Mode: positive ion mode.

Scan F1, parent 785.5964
over 25% | 357.2815 [C24H37O2+]
5 to 25% | 339.2690 [C24H35O+] 355.2652 [C24H35O2+] 356.2680 358.2843 373.2756 [C24H37O3+]
up to 5% | 195.1390 215.1798 221.1545 243.2112 247.1700 321.2594 337.2536 [C24H33O+] 359.2863 374.2790 375.2900
Call: The ion is C48H81O8+. Class: Steroids and steroid derivatives. (p = 1.00). Retention 503 s.
Structure candidates for C24H40O4 [2M+H]+, most likely first: Deoxycholic acid, CC(CCC(=O)O)C1CCC2C3CCC4CC(O)CCC4(C)C3CC(O)C12C (0.30); ChenoDeoxyCholic acid, CC(CCC(=O)O)C1CCC2C3C(O)CC4CC(O)CCC4(C)C3CCC12C (0.13); Hyodeoxycholic acid, CC(CCC(=O)O)C1CCC2C3CC(O)C4CC(O)CCC4(C)C3CCC12C (0.05); CC(CCC(=O)O)C1CCC2C3CCC4CC(O)CCC4(C)C3C(O)CC12C (0.04); 1beta,3alpha-Dihydroxy-5beta-cholan-24-oic Acid, CC(CCC(=O)O)C1CCC2C3CCC4CC(O)CC(O)C4(C)C3CCC12C (0.03); other (0.45)

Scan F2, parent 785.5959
over 25% | 357.2812 [C24H37O2+] 358.2843
5 to 25% | 339.2696 [C24H35O+] 355.2647 [C24H35O2+] 356.2675 373.2758 [C24H37O3+]
up to 5% | 195.1387 215.1808 243.2117 247.1698 275.2013 321.2591 337.2545 [C24H33O+] 340.2748 359.2868 374.2780 375.2901
Call: The ion is C48H81O8+. Class: Steroids and steroid derivatives. (p = 1.00). Retention 504 s.
Structure candidates for C24H40O4 [2M+H]+, most likely first: Deoxycholic acid, CC(CCC(=O)O)C1CCC2C3CCC4CC(O)CCC4(C)C3CC(O)C12C (0.30); ChenoDeoxyCholic acid, CC(CCC(=O)O)C1CCC2C3C(O)CC4CC(O)CCC4(C)C3CCC12C (0.13); Hyodeoxycholic acid, CC(CCC(=O)O)C1CCC2C3CC(O)C4CC(O)CCC4(C)C3CCC12C (0.05); CC(CCC(=O)O)C1CCC2C3CCC4CC(O)CCC4(C)C3C(O)CC12C (0.04); 1beta,3alpha-Dihydroxy-5beta-cholan-24-oic Acid, CC(CCC(=O)O)C1CCC2C3CCC4CC(O)CC(O)C4(C)C3CCC12C (0.03); other (0.45)

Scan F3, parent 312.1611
over 25% | 131.0503 [C9H7O+] 141.0709 [C11H9+] 169.0655 [C12H9O+] 197.0606 [C13H9O2+] 199.0757 [C13H11O2+] 227.0710 [C14H11O3+ (loss of C5H11N)]
5 to 25% | 103.0538 [C8H7+] 112.0743 [C6H10NO+] 115.0520 138.0921 [C8H12NO+] 142.0724 149.0258 159.0447 [C10H7O2+] 161.0579 164.1053 168.0588 170.0717 179.0599 182.0231 200.0801 228.0744 312.1592 [C19H22NO3+ (precursor)]
Call: The ion is C19H22NO3+. Class: Benzodioxoles. (p = 1.00). Retention 506 s.

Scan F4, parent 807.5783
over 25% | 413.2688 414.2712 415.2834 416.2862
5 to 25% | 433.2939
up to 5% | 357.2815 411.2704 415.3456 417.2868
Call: The ion is C48H80NaO8+. Class: Steroids and steroid derivatives. (p = 1.00). Retention 506 s.

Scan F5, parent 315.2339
over 25% | 97.0660 [C6H9O+] 109.0652 [C7H9O+]
5 to 25% | 110.0688 131.0515 131.0854 [C10H11+] 135.0813 [C9H11O+] 137.0981 [C9H13O+] 143.0865 [C11H11+] 147.1170 [C11H15+] 149.0980 [C10H13O+] 159.1172 [C12H15+] 161.1310 [C12H17+] 163.1134 [C11H15O+] 169.0654 [C12H9O+] 170.0676 173.1347 [C13H17+] 185.1346 [C14H17+] 199.1521 223.1477 240.1853 297.2205 [C21H29O+ (loss of H2O)] 315.2325 [C21H31O2+ (precursor)]
Call: C21H31O2+; most likely C21H30O2 as [M+H]+. No structure assigned. Class: Steroids and steroid derivatives. (p = 0.91). Retention 512 s.
Structure candidates for C21H30O2 [M+H]+, most likely first: Progesterone, CC(=O)C1CCC2C3CC=C4CC(=O)CCC4(C)C3CCC12C (0.22); CC=C1C(O)CC2C3CC=C4CC(=O)CCC4(C)C3CCC12C (0.10); C=CC1(O)CCC2C3CC=C4CC(=O)CCC4(C)C3CCC21C (0.06); other (0.62)

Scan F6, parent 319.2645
over 25% | 105.0718 [C8H9+] 107.0877 109.1027 [C8H13+] 119.0858 [C9H11+] 133.1023 [C10H13+] 135.1188 [C10H15+] 145.1023 [C11H13+] 147.1171 [C11H15+] 149.1313 [C11H17+] 159.1159 [C12H15+] 161.1336 [C12H17+] 163.1458 173.1335 [C13H17+] 175.1485 [C13H19+] 187.1502 [C14H19+] 227.1830 283.2411 [C21H31+ (loss of 2 H2O)] 301.2527 [C21H33O+ (loss of H2O)]
5 to 25% | 121.1012 [C9H13+] 148.1209 215.1800 [C16H23+] 284.2498
Call: The ion is C21H35O2+. Class: Steroids and steroid derivatives. (p = 1.00). Retention 523 s.

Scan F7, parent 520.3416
over 25% | 184.0745
5 to 25% | 104.1081 [C5H14NO+] 125.0002 [C2H6O4P+] 185.0770 520.3403 [C26H51NO7P+ (precursor)]
up to 5% | 166.0611 258.1115 297.1703 337.2737 374.3047 502.3317 518.3551
Call: Level 3: LPC 18:2 | C26H50NO7P | [M+H]+. Retention 528 s.

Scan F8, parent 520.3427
over 25% | 184.0746
5 to 25% | 104.1077 [C5H14NO+] 125.0005 [C2H6O4P+] 185.0779 520.3414 [C26H51NO7P+ (precursor)]
up to 5% | 166.0641 258.1109 337.2770 429.3365 502.3338
Call: [M+H]+ of LPC 18:2, C26H50NO7P (rule-based lipid annotation). Retention 530 s.

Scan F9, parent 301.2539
over 25% | 91.0547 [C7H7+] 109.1005 [C8H13+] 121.1017 [C9H13+] 131.0876 [C10H11+] 135.1173 [C10H15+] 145.1029 [C11H13+] 147.1167 [C11H15+] 149.1346 [C11H17+] 159.1172 [C12H15+] 161.1329 [C12H17+] 173.1325 [C13H17+] 175.1484 [C13H19+] 187.1128 [C13H15O+] 187.1456 189.1630 [C14H21+] 201.1640 [C15H21+] 213.1637 [C16H21+ (loss of C5H12O)] 227.1795 [C17H23+ (loss of C4H10O)] 282.2776 283.2420 [C21H31+ (loss of H2O)] 284.2482 301.2514 [C21H33O+ (precursor)]
Call: The ion is C21H33O+. Class: Steroids and steroid derivatives. (p = 1.00). Retention 536 s.

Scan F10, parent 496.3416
over 25% | 184.0738 [C5H15NO4P+]
5 to 25% | 98.9862 117.0685 [C9H9+] 121.0997 [C9H13+] 125.0039 185.0755 221.1563 [C14H21O2+] 231.1321 313.2721 [C19H37O3+]
up to 5% | 139.1116 [C9H15O+] 147.1176 [C11H15+] 158.9652 161.1304 179.0784 189.1681 201.1300 [C14H17O+] 227.1723 241.1976 [C18H25+] 251.1783 317.1709 [C12H30O7P+] 478.3304 [C24H49NO6P+ (loss of H2O)] 494.3262
Call: The ion is C24H51NO7P+. Class: Glycerophospholipids. (p = 0.98). Retention 539 s.

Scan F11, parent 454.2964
over 25% | 155.0117 313.2726 [C19H37O3+]
5 to 25% | 91.0564 109.1012 [C8H13+] 112.0111 135.0812 [C9H11O+] 135.1176 [C10H15+] 137.0585 [C8H9O2+] 149.0963 [C10H13O+] 149.1313 [C11H17+] 161.1310 [C12H17+] 187.1506 [C14H19+] 199.1573 237.1636 263.1588 282.2785 [C18H36NO+] 283.2831 290.0568 314.2766 319.2225 335.2038 406.1672
Call: lysophosphatidylethanolamine; LPE 16:0; C21H44NO7P; [M+H]+. Retention 540 s.

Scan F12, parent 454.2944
over 25% | 313.2748 [C19H37O3+]
5 to 25% | 98.9850 [H4O4P+] 155.0109 [C3H8O5P+] 282.2793 [C18H36NO+] 314.2775
up to 5% | 95.1007 109.0990 115.0780 135.1196 162.1311 163.1458 165.0926 [C10H13O2+] 173.0197 173.1322 175.1497 180.1026 185.1291 216.0646 239.2384 [C16H31O+] 239.2637 283.2924 315.2848
Call: [M+H]+ of LPE 16:0, C21H44NO7P (rule-based lipid annotation). Retention 542 s.

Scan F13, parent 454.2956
over 25% | 313.2752 [C19H37O3+]
5 to 25% | 155.0108 [C3H8O5P+] 239.2380 [C16H31O+] 282.2794 [C18H36NO+] 314.2793
up to 5% | 98.9841 109.1008 216.0650 257.2463 [C16H33O2+] 283.2818 315.2792 393.2443
Call: Lipid: LPE 16:0 (C21H44NO7P, [M+H]+). Retention 542 s.

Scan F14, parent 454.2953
over 25% | 282.2787 [C18H36NO+] 313.2754 [C19H37O3+]
5 to 25% | 98.9838 [H4O4P+] 155.0114 239.2385 [C16H31O+] 314.2777
up to 5% | 109.1031 165.0901 173.0223 216.0621 283.2838 315.2814
Call: Fragments are those of a lysophosphatidylethanolamine. Mass fits LPE 16:0, C21H44NO7P, as [M+H]+. Retention 544 s.

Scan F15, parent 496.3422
over 25% | 184.0742
5 to 25% | 104.1076 [C5H14NO+] 124.9997 [C2H6O4P+] 185.0765 496.3410 [C24H51NO7P+ (precursor)]
up to 5% | 165.0921 258.1106 313.2738 478.3310
Call: [M+H]+ of LPC 16:0, C24H50NO7P (rule-based lipid annotation). Retention 547 s.

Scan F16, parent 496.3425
over 25% | 184.0741
5 to 25% | 104.1080 [C5H14NO+] 124.9999 [C2H6O4P+] 185.0773 478.3300 [C24H49NO6P+ (loss of H2O)] 496.3406 [C24H51NO7P+ (precursor)]
up to 5% | 105.1120 258.1097 313.2744 314.2759
Call: Level 3: LPC 16:0 | C24H50NO7P | [M+H]+. Retention 549 s.

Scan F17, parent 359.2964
over 25% | 95.0861 [C7H11+] 107.0857 [C8H11+] 109.1020 [C8H13+] 121.1019 [C9H13+] 133.1022 [C10H13+] 135.1169 [C10H15+] 147.1171 [C11H15+] 149.1328 [C11H17+] 163.1483 [C12H19+] 359.2943 [C24H39O2+ (precursor)]
5 to 25% | 105.0692 [C8H9+] 151.1116 [C10H15O+] 161.1342 [C12H17+] 163.1134 [C11H15O+] 173.1332 [C13H17+] 175.1497 [C13H19+] 177.1272 [C12H17O+] 177.1657 [C13H21+] 187.1488 [C14H19+] 189.1639 [C14H21+] 195.1382 [C12H19O2+] 203.1799 [C15H23+]
Call: The ion is C24H39O2+. Class: Steroids and steroid derivatives. (p = 1.00). Retention 582 s.

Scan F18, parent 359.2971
over 25% | 95.0862 [C7H11+] 107.0861 [C8H11+] 109.1016 [C8H13+] 121.1016 [C9H13+] 133.1018 [C10H13+] 135.1171 [C10H15+] 147.1177 [C11H15+] 149.1326 [C11H17+] 163.1482 [C12H19+] 359.2950 [C24H39O2+ (precursor)]
5 to 25% | 119.0858 [C9H11+] 123.1173 [C9H15+] 159.1170 [C12H15+] 161.1341 [C12H17+] 163.1123 [C11H15O+] 175.1490 [C13H19+] 177.1647 [C13H21+] 181.1224 [C11H17O2+] 195.1383 [C12H19O2+] 203.1796 [C15H23+] 249.1867 [C16H25O2+] 263.2010 [C17H27O2+ (loss of C7H12)]
Call: The ion is C24H39O2+. Class: Steroids and steroid derivatives. Possibly formed in the source. (p = 1.00). Retention 594 s.

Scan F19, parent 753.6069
over 25% | 359.2965 [C24H39O2+]
5 to 25% | 135.1171 [C10H15+] 149.1331 [C11H17+] 163.1484 [C12H19+] 177.1643 [C13H21+] 195.1386 [C12H19O2+] 209.1545 [C13H21O2+] 249.1858 [C16H25O2+] 263.2016 [C17H27O2+] 323.2744 [C24H35+] 341.2853 [C24H37O+] 360.2990
up to 5% | 169.1226 181.1223 [C11H17O2+] 191.1802 203.1799 217.1957 223.1696 [C14H23O2+] 235.1701 245.2266 [C18H29+] 277.2165 342.2880
Call: The ion is C48H81O6+. Class: Steroids and steroid derivatives. (p = 1.00). Retention 594 s.

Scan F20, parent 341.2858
over 25% | 107.0872 [C8H11+] 131.0854 [C10H11+] 133.1032 [C10H13+] 135.1175 [C10H15+] 145.1007 [C11H13+] 149.1333 [C11H17+] 159.1178 [C12H15+] 161.1327 [C12H17+] 173.1329 [C13H17+] 187.1490 [C14H19+] 189.1657 [C14H21+] 199.1515 201.1632 [C15H21+] 213.1636 [C16H21+] 215.1768 227.1800 [C17H23+] 229.1984 323.2751 [C24H35+ (loss of H2O)] 341.2832 [C24H37O+ (precursor)]
5 to 25% | 95.0857 [C7H11+] 147.1178 [C11H15+] 185.1353
Call: The ion is C24H37O+. Class: Steroids and steroid derivatives. (p = 1.00). Retention 595 s.

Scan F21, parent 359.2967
over 25% | 95.0861 [C7H11+] 107.0860 [C8H11+] 109.1019 [C8H13+] 121.1019 [C9H13+] 133.1016 [C10H13+] 135.1173 [C10H15+] 147.1171 [C11H15+] 149.1326 [C11H17+] 161.1328 [C12H17+] 163.1486 [C12H19+] 177.1272 [C12H17O+] 177.1641 [C13H21+] 195.1387 [C12H19O2+] 359.2958 [C24H39O2+ (precursor)]
5 to 25% | 119.0855 [C9H11+] 151.1117 [C10H15O+] 163.1113 [C11H15O+] 181.1215 [C11H17O2+] 189.1637 [C14H21+] 203.1790 [C15H23+] 249.1855 [C16H25O2+] 263.2007 [C17H27O2+ (loss of C7H12)]
Call: The ion is C24H39O2+. Class: Steroids and steroid derivatives. Possibly formed in the source. (p = 1.00). Retention 595 s.

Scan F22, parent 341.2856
over 25% | 133.1021 [C10H13+] 135.0443 145.1010 [C11H13+] 147.1168 [C11H15+] 149.1314 [C11H17+] 159.1183 [C12H15+] 161.1338 [C12H17+] 171.1165 [C13H15+] 187.1475 [C14H19+] 189.1592 213.1658 [C16H21+] 227.1785 [C17H23+] 229.1940 [C17H25+] 264.2709 269.3074 301.1403 323.2729 [C24H35+ (loss of H2O)] 324.2765
5 to 25% | 105.0703 [C8H9+] 107.0859 [C8H11+] 109.1038 191.1395
Call: The ion is C24H37O+. Class: Steroids and steroid derivatives. (p = 1.00). Retention 596 s.

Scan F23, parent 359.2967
over 25% | 95.0861 [C7H11+] 107.0863 [C8H11+] 109.1016 [C8H13+] 121.1014 [C9H13+] 133.1025 [C10H13+] 135.1177 [C10H15+] 145.1006 [C11H13+] 147.1183 [C11H15+] 149.1329 [C11H17+] 161.1324 [C12H17+] 163.1484 [C12H19+] 177.1284 [C12H17O+] 181.1241 [C11H17O2+] 195.1398 [C12H19O2+] 249.1852 [C16H25O2+] 359.2961 [C24H39O2+ (precursor)]
5 to 25% | 105.0698 [C8H9+] 153.0899 [C9H13O2+] 159.1183 [C12H15+] 175.1480 [C13H19+] 177.1650 [C13H21+] 189.1629 [C14H21+]
Call: The ion is C24H39O2+. Class: Steroids and steroid derivatives. (p = 1.00). Retention 603 s.

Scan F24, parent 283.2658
over 25% | 93.0704 [C7H9+] 95.0857 [C7H11+] 97.0656 [C6H9O+] 97.1032 [C7H13+] 107.0861 [C8H11+] 109.1008 [C8H13+] 111.0810 [C7H11O+] 121.1020 [C9H13+] 125.0968 [C8H13O+] 135.1172 [C10H15+] 139.1124 [C9H15O+] 149.1331 [C11H17+] 153.1281 [C10H17O+] 163.1489 177.1656
5 to 25% | 91.0551 [C7H7+] 105.0700 [C8H9+] 111.1165 [C8H15+] 122.1043 167.1450 [C11H19O+] 181.1578 [C12H21O+] 191.1798
Call: Ion formula probably C18H35O2+. Another ion of the same compound would help confirm this. (p = 0.60). Retention 616 s.

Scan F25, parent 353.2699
over 25% | 121.1020 [C9H13+] 131.0864 [C10H11+] 133.1004 [C10H13+] 135.1183 [C10H15+] 145.1008 [C11H13+] 147.1167 [C11H15+] 149.1329 [C11H17+] 159.1159 [C12H15+] 173.1334 [C13H17+] 261.2217 [C18H29O+ (loss of C3H8O3)]
5 to 25% | 93.0702 [C7H9+] 95.0854 [C7H11+] 105.0709 [C8H9+] 107.0861 [C8H11+] 109.1029 [C8H13+] 150.1383 161.1299 163.1489 [C12H19+] 187.1474 [C14H19+] 262.2237 279.2334 [C18H31O2+ (loss of C3H6O2)] 335.2763
Call: C21H37O4+; most likely C21H36O4 as [M+H]+. No structure assigned. (p = 0.89). Retention 618 s.

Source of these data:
Organisms in the study include: Homo sapiens, Rattus norvegicus
Acquired on: maXis
Preparation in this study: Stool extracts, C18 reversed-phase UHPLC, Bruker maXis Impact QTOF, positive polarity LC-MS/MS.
Material: stool
Method: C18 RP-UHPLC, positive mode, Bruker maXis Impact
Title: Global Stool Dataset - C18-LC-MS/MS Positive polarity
Keywords: Stool
